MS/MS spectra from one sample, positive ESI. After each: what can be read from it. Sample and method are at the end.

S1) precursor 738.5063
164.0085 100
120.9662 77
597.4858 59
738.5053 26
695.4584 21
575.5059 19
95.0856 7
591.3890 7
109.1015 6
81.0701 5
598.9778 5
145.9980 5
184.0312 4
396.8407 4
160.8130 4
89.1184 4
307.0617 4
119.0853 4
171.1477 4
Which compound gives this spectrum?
Likely formula C39H74NO8P ([M+Na]+, ion C39H74NNaO8P+). Likely class: Glycerophospholipids. RT 17.2 min.
Peak assignments: 81.0701 C6H9+ | 95.0856 C7H11+ | 109.1015 C8H13+ | 119.0853 C9H11+ | 145.9980 C2H6NNaO3P+ | 164.0085 C2H8NNaO4P+ | 575.5059 C37H67O4+ | 597.4858 C37H66NaO4+ | 738.5053 precursor

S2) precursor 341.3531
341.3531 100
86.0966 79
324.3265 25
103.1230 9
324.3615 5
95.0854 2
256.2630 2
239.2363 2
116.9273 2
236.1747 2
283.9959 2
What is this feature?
Likely formula C21H44N2O ([M+H]+, ion C21H45N2O+). RT 16.1 min.
Peak assignments: 86.0966 C5H12N+ | 103.1230 C5H15N2+ | 324.3265 C21H42NO+ | 341.3531 precursor
Structure candidates for C21H44N2O [M+H]+, most likely first: N-(5-aminopentyl)hexadecanamide, CCCCCCCCCCCCCCCC(=O)NCCCCCN (in silico) (0.11) | not listed (0.89)

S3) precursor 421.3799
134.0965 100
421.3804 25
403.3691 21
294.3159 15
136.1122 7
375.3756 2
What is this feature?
Ion formula C26H49N2O2+; adduct and structure open. RT 16.9 min.
Peak assignments: 134.0965 C9H12N+ | 136.1122 C9H14N+ | 294.3159 C20H40N+ | 403.3691 C26H47N2O+ | 421.3804 precursor

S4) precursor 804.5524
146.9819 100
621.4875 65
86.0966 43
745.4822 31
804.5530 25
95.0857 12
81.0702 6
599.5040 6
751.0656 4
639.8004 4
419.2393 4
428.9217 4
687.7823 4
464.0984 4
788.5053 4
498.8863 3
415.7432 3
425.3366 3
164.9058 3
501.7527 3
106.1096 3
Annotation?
Likely formula C44H80NO8P ([M+Na]+, ion C44H80NNaO8P+). RT 16.0 min.
Peak assignments: 81.0702 C6H9+ | 86.0966 C5H12N+ | 95.0857 C7H11+ | 146.9819 C2H5NaO4P+ | 745.4822 C41H71NaO8P+ | 804.5530 precursor

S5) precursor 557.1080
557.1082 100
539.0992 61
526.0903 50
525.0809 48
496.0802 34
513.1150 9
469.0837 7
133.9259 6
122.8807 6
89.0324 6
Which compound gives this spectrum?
Ion formula C30H21O11+; adduct and structure open. RT 16.4 min.
Peak assignments: 496.0802 C28H16O9+• | 525.0809 C29H17O10+ | 526.0903 C29H18O10+• | 539.0992 C30H19O10+ | 557.1082 precursor

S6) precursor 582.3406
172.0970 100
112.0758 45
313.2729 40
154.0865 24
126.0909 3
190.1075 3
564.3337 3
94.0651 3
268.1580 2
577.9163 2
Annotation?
Ion formula C27H53NO10P+; adduct and structure open. Likely class: Glycerophospholipids. RT 16.5 min.
Peak assignments: 112.0758 C6H10NO+ | 154.0865 C8H12NO2+ | 172.0970 C8H14NO3+ | 313.2729 C19H37O3+

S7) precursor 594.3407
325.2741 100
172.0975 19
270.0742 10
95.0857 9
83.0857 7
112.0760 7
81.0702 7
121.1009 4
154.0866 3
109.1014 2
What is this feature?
Likely formula C28H52NO10P ([M+H]+, ion C28H53NO10P+). Likely class: Glycerophospholipids. RT 16.2 min.
Peak assignments: 81.0702 C6H9+ | 83.0857 C6H11+ | 95.0857 C7H11+ | 112.0760 C6H10NO+ | 121.1009 C9H13+ | 172.0975 C8H14NO3+ | 270.0742 C8H17NO7P+ | 325.2741 C20H37O3+
Structure candidates for C28H52NO10P [M+H]+, most likely first: CCCCCCCC=CCCCCCCCC(=O)OCC(O)COP(=O)(O)OCC(NC(=O)CCCC)C(=O)O (0.48) | CCCCCCCC=CCCCCCCCC(=O)OCC(O)COP(=O)(O)OCCNC(=O)CCCCC(=O)O (in silico) (0.04) | not listed (0.48)

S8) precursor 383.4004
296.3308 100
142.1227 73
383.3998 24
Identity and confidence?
Ion formula C24H51N2O+; adduct and structure open. RT 14.7 min.
Peak assignments: 142.1227 C8H16NO+ | 296.3308 C20H42N+ | 383.3998 precursor
Structure candidates for C24H50N2O [M+H]+, most likely first: 2-(4-octadecylpiperazin-1-yl)ethanol, CCCCCCCCCCCCCCCCCCN1CCN(CCO)CC1 (0.12) | 2-(3-ethyl-2-heptadecylimidazolidin-1-yl)ethanol, CCCCCCCCCCCCCCCCCC1N(CC)CCN1CCO (0.04) | not listed (0.84)

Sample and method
Organism: Serratia plymuthica
Acquired on: Q-Exactive
Preparation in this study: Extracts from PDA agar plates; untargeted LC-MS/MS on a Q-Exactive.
Sample metadata: treatment: monoculture; medium: PDA agar
Data set: Fusarium - Serratia Interaction
